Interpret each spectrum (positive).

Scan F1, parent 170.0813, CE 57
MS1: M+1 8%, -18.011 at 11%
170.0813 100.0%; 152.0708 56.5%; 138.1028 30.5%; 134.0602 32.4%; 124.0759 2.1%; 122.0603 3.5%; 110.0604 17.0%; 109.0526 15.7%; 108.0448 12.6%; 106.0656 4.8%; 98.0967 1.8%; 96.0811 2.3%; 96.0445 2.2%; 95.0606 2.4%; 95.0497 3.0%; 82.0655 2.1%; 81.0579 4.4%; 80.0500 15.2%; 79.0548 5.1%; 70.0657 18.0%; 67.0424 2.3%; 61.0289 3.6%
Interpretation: Likely formula C8H11NO3 ([M+H]+, ion C8H12NO3+). tR 81 s.
Annotated peaks: 61.0289 C2H5O2+; 70.0657 C4H8N+; 79.0548 C6H7+ loss of C2H5NO3; 80.0500 C5H6N+ loss of C3H6O3; 95.0497 C6H7O+ loss of C2H5NO2; 96.0811 C6H10N+ loss of C2H2O3; 106.0656 C7H8N+ loss of CH2O2 + H2O; 108.0448 C6H6NO+ loss of C2H6O2; 109.0526 C6H7NO+•; 110.0604 C6H8NO+ loss of C2H4O2; 122.0603 C7H8NO+ loss of CH4O2; 134.0602 C8H8NO+ loss of 2 H2O; 152.0708 C8H10NO2+ loss of H2O; 170.0813 C8H12NO3+ precursor
Possible structures for C8H11NO3 [M+H]+ (probability): 0.05 pyridoxine, Cc1ncc(CO)c(CO)c1O; 0.04 1-pyridin-3-ylpropane-1,2,3-triol, OCC(O)C(O)c1cccnc1; 0.03 OCC(O)Cc1ccncc1O (in silico); 0.88 none of these

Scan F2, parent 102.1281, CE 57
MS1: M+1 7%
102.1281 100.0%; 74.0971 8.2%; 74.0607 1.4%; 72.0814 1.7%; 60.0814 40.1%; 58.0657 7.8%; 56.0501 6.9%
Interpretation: The ion is C6H16N+. Likely class: Organonitrogen compounds. tR 82 s.
Annotated peaks: 58.0657 C3H8N+ loss of C3H8; 60.0814 C3H10N+ loss of C3H6; 72.0814 C4H10N+ loss of C2H6; 74.0971 C4H12N+ loss of C2H4; 102.1281 C6H16N+ precursor

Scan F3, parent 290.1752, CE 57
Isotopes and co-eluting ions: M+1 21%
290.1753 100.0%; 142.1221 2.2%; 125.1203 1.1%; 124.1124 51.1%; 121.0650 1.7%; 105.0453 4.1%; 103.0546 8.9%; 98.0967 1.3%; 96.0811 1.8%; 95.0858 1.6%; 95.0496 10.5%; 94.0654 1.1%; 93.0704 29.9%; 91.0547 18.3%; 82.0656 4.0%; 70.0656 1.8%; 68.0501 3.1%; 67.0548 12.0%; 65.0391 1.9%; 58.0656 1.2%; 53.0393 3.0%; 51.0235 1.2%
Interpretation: The ion is C17H24NO3+. tR 81 s.
Annotated peaks: 53.0393 C4H5+; 67.0548 C5H7+; 68.0501 C4H6N+; 82.0656 C5H8N+; 91.0547 C7H7+; 93.0704 C7H9+; 95.0496 C6H7O+; 103.0546 C8H7+; 124.1124 C8H14N+; 142.1221 C8H16NO+; 290.1753 C17H24NO3+ precursor

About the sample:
Instrument: Thermo Q Exactive HF hybrid Orbitrap
Preparation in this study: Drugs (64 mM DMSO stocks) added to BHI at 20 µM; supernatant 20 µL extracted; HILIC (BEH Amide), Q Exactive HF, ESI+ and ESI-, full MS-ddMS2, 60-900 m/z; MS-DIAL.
Run type: pooled QC
This injection: sample source: bacterial growth media; material: Media; chromatography: HILIC; ACQUITY UPLC BEH Amide (150 x 2.1mm,1.7um)
Title: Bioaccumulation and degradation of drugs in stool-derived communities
